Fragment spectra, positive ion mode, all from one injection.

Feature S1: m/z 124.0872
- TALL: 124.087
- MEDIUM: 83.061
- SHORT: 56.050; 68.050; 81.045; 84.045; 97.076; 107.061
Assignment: The ion is C6H10N3+. Confidence 1.00. Observed at 428 s.
Annotated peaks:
  56.050 C3H6N+ loss of C3H4N2
  68.050 C4H6N+ loss of C2H4N2
  81.045 C4H5N2+ loss of C2H5N
  83.061 C4H7N2+ loss of C2H3N
  97.076 C5H9N2+ loss of HCN
  107.061 C6H7N2+ loss of NH3
  124.087 precursor

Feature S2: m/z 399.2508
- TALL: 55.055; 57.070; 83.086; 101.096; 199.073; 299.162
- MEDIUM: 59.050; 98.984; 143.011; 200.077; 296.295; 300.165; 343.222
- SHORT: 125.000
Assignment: [M+H]+ of C18H39O7P: Tri(butoxyethyl)phosphate, CCCCOCCOP(=O)(OCCOCCCC)OCCOCCCC. Likely class: Organic phosphoric acids and derivatives. Confidence 0.96. Observed at 336 s.
Annotated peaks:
  55.055 C4H7+
  57.070 C4H9+ (*CCCC)
  59.050 C3H7O+
  83.086 C6H11+
  98.984 H4O4P+
  101.096 C6H13O+ (*CCOCCCC)
  125.000 C2H6O4P+
  143.011 C2H8O5P+
  199.073 C6H16O5P+
  299.162 C12H28O6P+ (*OP(=O)(OCCOCCCC)OCCOCCCC)
Ranked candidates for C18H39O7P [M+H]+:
  Tri(butoxyethyl)phosphate, CCCCOCCOP(=O)(OCCOCCCC)OCCOCCCC: 0.96
  something else: 0.04

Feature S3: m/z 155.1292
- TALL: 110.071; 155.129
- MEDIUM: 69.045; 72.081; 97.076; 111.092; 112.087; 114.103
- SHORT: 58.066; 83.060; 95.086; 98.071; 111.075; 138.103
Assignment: The ion is C7H15N4+. Confidence 1.00. Observed at 423 s.
Annotated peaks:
  69.045 C3H5N2+ loss of C4H10N2
  72.081 C4H10N+ loss of C3H5N3
  97.076 C5H9N2+ loss of C2H6N2
  98.071 C4H8N3+ loss of C3H7N
  110.071 C5H8N3+ loss of C2H7N
  111.092 C6H11N2+ loss of CH4N2
  112.087 C5H10N3+ loss of C2H5N
  114.103 C5H12N3+ loss of C2H3N
  138.103 C7H12N3+ loss of NH3
  155.129 precursor

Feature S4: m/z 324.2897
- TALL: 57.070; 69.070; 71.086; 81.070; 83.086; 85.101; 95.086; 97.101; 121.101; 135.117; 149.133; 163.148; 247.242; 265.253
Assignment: [M+H]+ of NAE 18:2, C20H37NO2 (rule-based lipid annotation). Observed at 357 s.
Annotated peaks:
  57.070 C4H9+
  69.070 C5H9+
  71.086 C5H11+
  81.070 C6H9+
  83.086 C6H11+
  85.101 C6H13+
  95.086 C7H11+
  97.101 C7H13+
  121.101 C9H13+
  135.117 C10H15+ loss of C10H23NO2
  149.133 C11H17+ loss of C9H21NO2
  163.148 C12H19+ loss of C8H19NO2
  247.242 C18H31+ loss of C2H7NO2
  265.253 C18H33O+ loss of C2H5NO

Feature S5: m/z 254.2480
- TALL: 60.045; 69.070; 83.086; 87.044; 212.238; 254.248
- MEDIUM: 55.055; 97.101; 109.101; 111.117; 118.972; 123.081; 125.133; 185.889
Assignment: The ion is C16H32NO+. Confidence 1.00. Observed at 425 s.
Annotated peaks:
  55.055 C4H7+ loss of C12H25NO
  60.045 C2H6NO+ loss of C14H26
  69.070 C5H9+ loss of C11H23NO
  83.086 C6H11+ loss of C10H21NO
  97.101 C7H13+ loss of C9H19NO
  109.101 C8H13+ loss of C8H19NO
  111.117 C8H15+ loss of C8H17NO
  123.081 C8H11O+ loss of C8H21N
  125.133 C9H17+ loss of C7H15NO
  212.238 C14H30N+ loss of C2H2O
  254.248 precursor
Ranked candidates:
  N-[(Z)-tetradec-9-enyl]acetamide, CCCCC=CCCCCCCCCNC(C)=O as [M+H]+: 0.13
  N-(3-hydroxytetradecan-2-yl)acetamide, CCCCCCCCCCCC(O)C(C)NC(C)=O as [M+H-H2O]+: 0.10
  something else: 0.77

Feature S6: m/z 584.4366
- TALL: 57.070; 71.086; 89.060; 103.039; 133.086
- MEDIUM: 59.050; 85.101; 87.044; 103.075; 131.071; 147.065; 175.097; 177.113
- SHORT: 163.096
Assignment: C29H62NO10+; most likely C29H58O10 as [M+NH4]+. No structure assigned. Likely class: Carboxylic acids and derivatives. Confidence 0.97. Observed at 367 s.
Annotated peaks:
  57.070 C4H9+
  59.050 C3H7O+
  71.086 C5H11+
  85.101 C6H13+
  87.044 C4H7O2+
  89.060 C4H9O2+
  103.039 C4H7O3+
  103.075 C5H11O2+
  131.071 C6H11O3+
  133.086 C6H13O3+
  147.065 C6H11O4+
  163.096 C7H15O4+
  175.097 C8H15O4+
  177.113 C8H17O4+
Ranked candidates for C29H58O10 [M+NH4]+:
  CCCCCCCCCCCCCOCCOCCOCCOCCOCCOCCOCCOCC(=O)O: 0.50
  something else: 0.50

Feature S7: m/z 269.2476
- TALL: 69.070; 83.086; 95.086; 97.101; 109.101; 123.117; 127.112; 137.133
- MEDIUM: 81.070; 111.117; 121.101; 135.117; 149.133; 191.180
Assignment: C17H33O2+; most likely C17H32O2 as [M+H]+. No structure assigned. Confidence 0.85. Observed at 343 s.
Annotated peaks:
  69.070 C5H9+
  81.070 C6H9+ loss of C11H24O2
  83.086 C6H11+ loss of C11H22O2
  95.086 C7H11+ loss of C10H22O2
  97.101 C7H13+ loss of C10H20O2
  109.101 C8H13+ loss of C9H20O2
  111.117 C8H15+ loss of C9H18O2
  121.101 C9H13+ loss of C8H20O2
  123.117 C9H15+ loss of C8H18O2
  127.112 C8H15O+ loss of C9H18O
  135.117 C10H15+ loss of C7H18O2
  137.133 C10H17+ loss of C7H16O2
  191.180 C14H23+ loss of C3H10O2
Ranked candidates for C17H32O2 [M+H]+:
  CC(O)CC1C(C)(O)CCC2C(C)(C)CCCC21C: 0.16
  something else: 0.84

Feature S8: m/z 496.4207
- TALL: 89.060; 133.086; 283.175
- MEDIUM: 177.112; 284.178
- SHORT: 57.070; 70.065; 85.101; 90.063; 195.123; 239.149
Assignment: C26H58NO7+; most likely C26H54O7 as [M+NH4]+. No structure assigned. Likely class: Organooxygen compounds. Confidence 0.91. Observed at 395 s.
Annotated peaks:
  283.175 C12H27O7+
Ranked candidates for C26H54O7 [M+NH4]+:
  3,6,9,12,15,18-Hexaoxadotriacontan-1-ol, CCCCCCCCCCCCCCOCCOCCOCCOCCOCCOCCO: 0.30
  CCCCCCCCCCCCC(C)OCCOCCOCCOCCOCCOCCO (in silico): 0.07
  something else: 0.63

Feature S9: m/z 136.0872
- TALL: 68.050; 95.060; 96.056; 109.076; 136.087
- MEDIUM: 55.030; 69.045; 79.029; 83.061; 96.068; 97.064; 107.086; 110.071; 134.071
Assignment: The ion is C7H10N3+. Confidence 0.94. Observed at 421 s.
Annotated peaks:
  55.030 C2H3N2+ loss of C5H7N
  68.050 C4H6N+ loss of C3H4N2
  69.045 C3H5N2+ loss of C4H5N
  79.029 C4H3N2+ loss of C3H7N
  83.061 C4H7N2+ loss of C3H3N
  95.060 C5H7N2+ loss of C2H3N
  96.056 C4H6N3+ loss of C3H4
  109.076 C6H9N2+ loss of HCN
  110.071 C5H8N3+ loss of C2H2
  136.087 precursor

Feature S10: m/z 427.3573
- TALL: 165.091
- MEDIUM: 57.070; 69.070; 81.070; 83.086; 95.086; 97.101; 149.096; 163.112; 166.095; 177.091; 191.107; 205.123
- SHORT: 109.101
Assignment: The ion is C29H47O2+. Likely class: Prenol lipids. Confidence 0.99. Observed at 410 s.
Annotated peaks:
  57.070 C4H9+
  69.070 C5H9+
  81.070 C6H9+
  83.086 C6H11+
  95.086 C7H11+
  97.101 C7H13+
  109.101 C8H13+
  149.096 C10H13O+
  163.112 C11H15O+
  165.091 C10H13O2+
  177.091 C11H13O2+
  191.107 C12H15O2+
  205.123 C13H17O2+

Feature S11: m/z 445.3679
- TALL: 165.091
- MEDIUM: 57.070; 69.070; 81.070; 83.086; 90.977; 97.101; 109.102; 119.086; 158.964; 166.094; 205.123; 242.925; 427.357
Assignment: The ion is C29H49O3+. Likely class: Prenol lipids. Confidence 0.98. Observed at 411 s.
Annotated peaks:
  57.070 C4H9+
  69.070 C5H9+
  81.070 C6H9+
  83.086 C6H11+
  97.101 C7H13+
  109.102 C8H13+
  119.086 C9H11+
  165.091 C10H13O2+
  205.123 C13H17O2+
  427.357 C29H47O2+ loss of H2O

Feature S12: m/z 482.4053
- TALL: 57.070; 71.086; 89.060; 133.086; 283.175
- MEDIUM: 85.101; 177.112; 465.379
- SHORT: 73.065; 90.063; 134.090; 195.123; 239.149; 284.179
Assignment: C25H56NO7+; most likely C25H52O7 as [M+NH4]+. No structure assigned. Likely class: Organooxygen compounds. Confidence 1.00. Observed at 370 s.
Annotated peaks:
  57.070 C4H9+
  71.086 C5H11+
  85.101 C6H13+
  283.175 C12H27O7+ loss of C13H29N
  465.379 C25H53O7+ loss of NH3
Ranked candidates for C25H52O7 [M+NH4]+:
  CCCCCCCCCCCCCOCCOCCOCCOCCOCCOCCO: 0.30
  CC(C)CCCCCCCCCCOCCOCCOCCOCCOCCOCCO: 0.11
  something else: 0.59

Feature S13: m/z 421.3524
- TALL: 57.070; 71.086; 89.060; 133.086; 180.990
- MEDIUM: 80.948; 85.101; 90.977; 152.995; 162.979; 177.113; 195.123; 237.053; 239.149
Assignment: C23H49O6+; most likely C23H48O6 as [M+H]+. No structure assigned. Likely class: Organooxygen compounds. Confidence 0.93. Observed at 373 s.
Annotated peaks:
  57.070 C4H9+
  71.086 C5H11+
  85.101 C6H13+
  195.123 C8H19O5+
  239.149 C10H23O6+ loss of C13H26
Ranked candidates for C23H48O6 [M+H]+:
  2-[2-[2-[2-(2-tridecoxyethoxy)ethoxy]ethoxy]ethoxy]ethanol, CCCCCCCCCCCCCOCCOCCOCCOCCOCCO: 0.48
  something else: 0.52

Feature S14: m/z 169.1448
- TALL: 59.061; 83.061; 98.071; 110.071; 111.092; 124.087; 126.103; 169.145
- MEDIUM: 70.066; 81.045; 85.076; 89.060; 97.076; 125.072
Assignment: The ion is C8H17N4+. Confidence 0.99. Observed at 430 s.
Annotated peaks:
  59.061 C2H7N2+ loss of C6H10N2
  70.066 C4H8N+ loss of C4H9N3
  81.045 C4H5N2+ loss of C4H12N2
  83.061 C4H7N2+ loss of C4H10N2
  85.076 C4H9N2+ loss of C4H8N2
  97.076 C5H9N2+ loss of C3H8N2
  98.071 C4H8N3+ loss of C4H9N
  110.071 C5H8N3+ loss of C3H9N
  111.092 C6H11N2+ loss of C2H6N2
  124.087 C6H10N3+ loss of C2H7N
  126.103 C6H12N3+ loss of C2H5N
  169.145 precursor

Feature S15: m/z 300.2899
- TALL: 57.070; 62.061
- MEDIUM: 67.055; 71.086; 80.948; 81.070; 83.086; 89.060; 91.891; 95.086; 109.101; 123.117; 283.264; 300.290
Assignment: Lipid: NAE 16:0 (C18H37NO2, [M+H]+). Observed at 372 s.
Annotated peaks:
  57.070 C4H9+
  62.061 C2H8NO+
  67.055 C5H7+
  71.086 C5H11+
  81.070 C6H9+
  83.086 C6H11+
  95.086 C7H11+
  109.101 C8H13+ loss of C10H25NO2
  123.117 C9H15+ loss of C9H23NO2
  283.264 C18H35O2+ loss of NH3
  300.290 precursor

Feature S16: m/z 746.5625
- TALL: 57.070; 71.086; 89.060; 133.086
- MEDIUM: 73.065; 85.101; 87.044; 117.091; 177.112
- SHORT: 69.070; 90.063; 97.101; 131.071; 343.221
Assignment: C37H80NO13+; most likely C37H76O13 as [M+NH4]+. No structure assigned. Likely class: Organooxygen compounds. Confidence 0.98. Observed at 366 s.
Annotated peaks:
  57.070 C4H9+
  71.086 C5H11+
  73.065 C4H9O+
  85.101 C6H13+
  87.044 C4H7O2+
  89.060 C4H9O2+
  117.091 C6H13O2+
  133.086 C6H13O3+
  177.112 C8H17O4+
Ranked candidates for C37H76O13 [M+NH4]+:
  CCCCCCCCCCCCCOCCOCCOCCOCCOCCOCCOCCOCCOCCOCCOCCOCCO: 0.30
  CC(C)CCCCCCCCCCOCCOCCOCCOCCOCCOCCOCCOCCOCCOCCOCCOCCO: 0.06
  something else: 0.64

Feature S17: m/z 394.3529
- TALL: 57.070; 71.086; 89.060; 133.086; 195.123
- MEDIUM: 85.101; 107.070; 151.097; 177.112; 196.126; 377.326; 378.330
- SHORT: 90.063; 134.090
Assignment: C21H48NO5+; most likely C21H44O5 as [M+NH4]+. No structure assigned. Likely class: Organooxygen compounds. Confidence 0.99. Observed at 373 s.
Annotated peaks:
  57.070 C4H9+
  71.086 C5H11+
  85.101 C6H13+
  107.070 C4H11O3+
  151.097 C6H15O4+
  195.123 C8H19O5+ loss of C13H29N
  377.326 C21H45O5+ loss of NH3
Ranked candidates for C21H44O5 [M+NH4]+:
  2-[2-[2-(2-tridecoxyethoxy)ethoxy]ethoxy]ethanol, CCCCCCCCCCCCCOCCOCCOCCOCCO: 0.30
  2-[2-[2-[2-(11-methyldodecoxy)ethoxy]ethoxy]ethoxy]ethanol, CC(C)CCCCCCCCCCOCCOCCOCCOCCO: 0.05
  something else: 0.65

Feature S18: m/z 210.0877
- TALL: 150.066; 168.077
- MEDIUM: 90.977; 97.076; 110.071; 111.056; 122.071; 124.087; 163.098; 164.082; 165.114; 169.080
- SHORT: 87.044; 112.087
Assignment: The ion is C9H12N3O3+. Confidence 0.99. Observed at 440 s.
Annotated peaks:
  87.044 C4H7O2+ loss of C5H5N3O
  97.076 C5H9N2+ loss of C4H3NO3
  110.071 C5H8N3+ loss of C4H4O3
  111.056 C5H7N2O+ loss of C4H5NO2
  112.087 C5H10N3+ loss of C4H2O3
  122.071 C6H8N3+ loss of C3H4O3
  124.087 C6H10N3+ loss of C3H2O3
  150.066 C7H8N3O+ loss of C2H4O2
  164.082 C8H10N3O+ loss of CH2O2
  168.077 C7H10N3O2+ loss of C2H2O

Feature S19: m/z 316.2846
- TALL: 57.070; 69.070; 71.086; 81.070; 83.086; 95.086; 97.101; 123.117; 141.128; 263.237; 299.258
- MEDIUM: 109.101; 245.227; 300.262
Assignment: The ion is C18H38NO3+. Likely class: Fatty Acyls. Confidence 1.00. Observed at 368 s.
Annotated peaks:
  57.070 C4H9+
  69.070 C5H9+
  71.086 C5H11+
  81.070 C6H9+
  83.086 C6H11+
  95.086 C7H11+
  97.101 C7H13+
  109.101 C8H13+
  123.117 C9H15+ loss of C9H23NO3
  141.128 C9H17O+ loss of C9H21NO2
  245.227 C18H29+ loss of H9NO3
  263.237 C18H31O+ loss of 2 H2O + NH3
  299.258 C18H35O3+ loss of NH3

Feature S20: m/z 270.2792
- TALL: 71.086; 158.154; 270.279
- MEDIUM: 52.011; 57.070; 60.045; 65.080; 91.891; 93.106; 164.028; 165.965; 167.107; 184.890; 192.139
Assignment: The ion is C17H36NO+. Confidence 0.90. Observed at 402 s.
Annotated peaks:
  57.070 C4H9+
  60.045 C2H6NO+
  71.086 C5H11+ loss of C12H25NO
  158.154 C9H20NO+ loss of C8H16
  270.279 precursor
Ranked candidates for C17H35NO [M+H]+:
  Capsi-amide, CC(=O)NCCCCCCCCCCCCC(C)C: 0.25
  7-methyl-N-octyloctanamide, CCCCCCCCNC(=O)CCCCCC(C)C: 0.09
  N-octylnonanamide, CCCCCCCCNC(=O)CCCCCCCC: 0.05
  something else: 0.61

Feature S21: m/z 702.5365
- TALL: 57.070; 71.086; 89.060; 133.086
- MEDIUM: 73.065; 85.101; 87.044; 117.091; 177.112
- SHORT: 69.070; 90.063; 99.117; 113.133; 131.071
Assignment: C35H76NO12+; most likely C35H72O12 as [M+NH4]+. No structure assigned. Likely class: Organooxygen compounds. Confidence 0.96. Observed at 363 s.
Annotated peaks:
  57.070 C4H9+
  71.086 C5H11+
  73.065 C4H9O+
  85.101 C6H13+
  87.044 C4H7O2+
  89.060 C4H9O2+
  117.091 C6H13O2+
  133.086 C6H13O3+
  177.112 C8H17O4+
Ranked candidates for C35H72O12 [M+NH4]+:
  CCCCCCCCCCCCCOCCOCCOCCOCCOCCOCCOCCOCCOCCOCCOCCO: 0.30
  CC(C)CCCCCCCCCCOCCOCCOCCOCCOCCOCCOCCOCCOCCOCCOCCO: 0.08
  something else: 0.62

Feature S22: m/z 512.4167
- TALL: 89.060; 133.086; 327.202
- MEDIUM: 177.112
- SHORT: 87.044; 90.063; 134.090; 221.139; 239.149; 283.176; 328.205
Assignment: C26H58NO8+; most likely C26H54O8 as [M+NH4]+. No structure assigned. Likely class: Organooxygen compounds. Confidence 0.96. Observed at 357 s.
Annotated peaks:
  89.060 C4H9O2+
  133.086 C6H13O3+
  177.112 C8H17O4+
  327.202 C14H31O8+ loss of C12H27N
Ranked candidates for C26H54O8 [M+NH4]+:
  Dodecylheptaglycol, CCCCCCCCCCCCOCCOCCOCCOCCOCCOCCOCCO: 0.30
  CCCCCCCCCCC(C)OCCOCCOCCOCCOCCOCCOCCO (in silico): 0.05
  something else: 0.65

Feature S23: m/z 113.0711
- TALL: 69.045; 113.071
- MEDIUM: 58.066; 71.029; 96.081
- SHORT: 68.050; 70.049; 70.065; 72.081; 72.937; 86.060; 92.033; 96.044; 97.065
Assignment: C5H9N2O+; most likely C5H8N2O as [M+H]+. No structure assigned. Confidence 0.93. Observed at 385 s.
Annotated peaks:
  58.066 C3H8N+ loss of C2HNO
  68.050 C4H6N+ loss of CH3NO
  69.045 C3H5N2+ loss of C2H4O
  70.065 C4H8N+ loss of HNCO
  86.060 C4H8NO+ loss of HCN
  96.044 C5H6NO+ loss of NH3
  113.071 precursor
Ranked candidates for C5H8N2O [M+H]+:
  morpholine-4-carbonitrile, N#CN1CCOCC1: 0.46
  OCCn1ccnc1: 0.08
  2,3,7,7a-tetrahydroimidazo[5,1-b][1,3]oxazole, C1=NCC2OCCN12: 0.03
  something else: 0.43

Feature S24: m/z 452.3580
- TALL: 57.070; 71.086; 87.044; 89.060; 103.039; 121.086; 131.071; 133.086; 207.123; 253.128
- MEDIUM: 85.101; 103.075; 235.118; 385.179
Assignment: C23H50NO7+; most likely C23H46O7 as [M+NH4]+. No structure assigned. Likely class: Carboxylic acids and derivatives. Confidence 0.98. Observed at 376 s.
Annotated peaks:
  57.070 C4H9+
  71.086 C5H11+
  85.101 C6H13+
  87.044 C4H7O2+
  89.060 C4H9O2+
  103.039 C4H7O3+
  103.075 C5H11O2+
  121.086 C5H13O3+
  131.071 C6H11O3+
  133.086 C6H13O3+
  207.123 C9H19O5+
  235.118 C10H19O6+
  253.128 C10H21O7+ loss of C13H29N
Ranked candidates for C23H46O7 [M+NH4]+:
  CCCCCCCCCCCCCOCCOCCOCCOCCOCC(=O)O: 0.30
  CCCCCCCCCCCCCOC(=O)COCCOCCOCCOCCO: 0.18
  something else: 0.52

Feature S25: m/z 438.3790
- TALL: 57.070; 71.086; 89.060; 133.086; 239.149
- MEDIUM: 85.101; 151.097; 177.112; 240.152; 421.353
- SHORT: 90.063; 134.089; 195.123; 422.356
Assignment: C23H52NO6+; most likely C23H48O6 as [M+NH4]+. No structure assigned. Likely class: Organooxygen compounds. Confidence 0.99. Observed at 372 s.
Annotated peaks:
  57.070 C4H9+
  71.086 C5H11+
  85.101 C6H13+
  151.097 C6H15O4+
  239.149 C10H23O6+ loss of C13H29N
  421.353 C23H49O6+ loss of NH3
Ranked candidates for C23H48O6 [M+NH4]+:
  2-[2-[2-[2-(2-tridecoxyethoxy)ethoxy]ethoxy]ethoxy]ethanol, CCCCCCCCCCCCCOCCOCCOCCOCCOCCO: 0.30
  something else: 0.70

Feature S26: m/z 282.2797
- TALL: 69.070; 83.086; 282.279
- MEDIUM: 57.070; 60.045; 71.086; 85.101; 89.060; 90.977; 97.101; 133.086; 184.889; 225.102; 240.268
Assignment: The ion is C18H36NO+. Confidence 1.00. Observed at 409 s.
Annotated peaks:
  57.070 C4H9+
  60.045 C2H6NO+
  69.070 C5H9+
  71.086 C5H11+
  83.086 C6H11+ loss of C12H25NO
  85.101 C6H13+ loss of C12H23NO
  97.101 C7H13+ loss of C11H23NO
  240.268 C16H34N+ loss of C2H2O
  282.279 precursor

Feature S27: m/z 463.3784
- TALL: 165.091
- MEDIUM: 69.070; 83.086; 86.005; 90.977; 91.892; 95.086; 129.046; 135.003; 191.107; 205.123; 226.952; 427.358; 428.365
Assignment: The ion is C29H51O4+. This ion alone may not settle the call. Confidence 0.93. Observed at 411 s.
Annotated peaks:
  69.070 C5H9+
  83.086 C6H11+
  95.086 C7H11+
  165.091 C10H13O2+
  191.107 C12H15O2+
  205.123 C13H17O2+
  427.358 C29H47O2+ loss of 2 H2O
  428.365 C29H48O2+•

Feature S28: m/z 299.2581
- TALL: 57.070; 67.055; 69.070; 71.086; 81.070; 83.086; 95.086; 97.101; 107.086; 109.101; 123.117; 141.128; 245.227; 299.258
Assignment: The ion is C18H35O3+. Likely class: Fatty Acyls. Confidence 1.00. Observed at 368 s.
Annotated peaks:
  57.070 C4H9+
  67.055 C5H7+
  69.070 C5H9+
  71.086 C5H11+
  81.070 C6H9+
  83.086 C6H11+
  95.086 C7H11+
  97.101 C7H13+
  107.086 C8H11+ loss of C10H24O3
  109.101 C8H13+ loss of C10H22O3
  123.117 C9H15+ loss of C9H20O3
  141.128 C9H17O+ loss of C9H18O2
  245.227 C18H29+ loss of 3 H2O
  299.258 precursor

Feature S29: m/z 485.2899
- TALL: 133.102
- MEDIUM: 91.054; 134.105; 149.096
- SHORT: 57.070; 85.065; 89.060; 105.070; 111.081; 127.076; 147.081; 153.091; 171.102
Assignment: Level 3: C29H40O6 | [M+H]+ | CCCc1ccc(C2OC(C(O)CO)C3OC(c4ccc(CCC)cc4)OC(CCC)C3O2)cc1 or isomer. Compound class: Benzenoids / Benzene and substituted derivatives. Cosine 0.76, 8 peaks. Observed at 379 s.
Annotated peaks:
  91.054 C7H7+
  105.070 C8H9+
  111.081 C7H11O+
  133.102 C10H13+
  147.081 C10H11O+
  149.096 C10H13O+
  153.091 C9H13O2+

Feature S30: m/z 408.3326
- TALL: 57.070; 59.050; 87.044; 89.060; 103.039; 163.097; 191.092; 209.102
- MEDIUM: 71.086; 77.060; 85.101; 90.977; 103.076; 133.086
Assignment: C21H46NO6+; most likely C21H42O6 as [M+NH4]+. No structure assigned. Likely class: Carboxylic acids and derivatives. Confidence 0.98. Observed at 377 s.
Annotated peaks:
  57.070 C4H9+
  59.050 C3H7O+
  71.086 C5H11+
  77.060 C3H9O2+
  85.101 C6H13+
  87.044 C4H7O2+
  103.039 C4H7O3+
  103.076 C5H11O2+
  163.097 C7H15O4+
  191.092 C8H15O5+
  209.102 C8H17O6+ loss of C13H29N
Ranked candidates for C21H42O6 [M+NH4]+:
  2-[2-[2-(2-tridecoxyethoxy)ethoxy]ethoxy]acetic acid, CCCCCCCCCCCCCOCCOCCOCCOCC(=O)O: 0.30
  something else: 0.70

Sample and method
Source: Homo sapiens
Mass spectrometer: Q Exactive
Study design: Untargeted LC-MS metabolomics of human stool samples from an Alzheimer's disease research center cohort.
Material: stool
Dataset: U19 Stanford ADRC Samples
MassIVE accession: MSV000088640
